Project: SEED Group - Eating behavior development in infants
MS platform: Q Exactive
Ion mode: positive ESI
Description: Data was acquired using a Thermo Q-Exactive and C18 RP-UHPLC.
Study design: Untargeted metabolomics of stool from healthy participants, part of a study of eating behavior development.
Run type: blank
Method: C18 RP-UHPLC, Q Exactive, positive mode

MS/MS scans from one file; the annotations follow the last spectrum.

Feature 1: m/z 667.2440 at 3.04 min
strong (>30%): 85.028 [C4H5O2+] 87.044 [C4H7O2+] 89.060 [C4H9O2+] 129.055 [C6H9O3+] 133.086
medium (5-30%): 103.039 [C4H7O3+] 130.058 173.081 [C8H13O4+] 177.112 217.107 [C10H17O5+]
Feature 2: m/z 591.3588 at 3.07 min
strong (>30%): 89.060 [C4H9O2+] 133.086
medium (5-30%): 87.044 [C4H7O2+] 177.112
weak (<5%): 73.065 90.063 117.091 [C6H13O2+] 131.070 [C6H11O3+] 175.096 [C8H15O4+] 447.348
Feature 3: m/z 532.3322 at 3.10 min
strong (>30%): 73.029 [C3H5O2+] 87.044 [C4H7O2+] 89.060 [C4H9O2+] 103.039 [C4H7O3+] 133.086
medium (5-30%): 131.071 [C6H11O3+] 147.065 [C6H11O4+] 175.096 [C8H15O4+] 177.112 191.092 [C8H15O5+]

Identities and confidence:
1 (667.2440): C28H43O18+ fits the precursor and fragments; [M+H]+ of C28H42O18. Structure not assigned.
2 (591.3588): Putatively HO-PEG13-OH (C26H54O14, [M+H]+): OCCOCCOCCOCCOCCOCCOCCOCCOCCOCCOCCOCCOCCO
3 (532.3322): Likely formula C23H46O12 ([M+NH4]+, ion C23H50NO12+).
Possible structures for C23H46O12 [M+NH4]+ (probability): CCOC(=O)CCOCCOCCOCCOCCOCCOCCOCCOCCOCCO 0.12; OCCOCCOCCOCCOCCOCCOCCOCCOCCOCCOCC1CO1 0.09; COCCOCCOCCOCCOCCOCCOCCOCCOCCOCCC(=O)OC 0.04; other 0.75
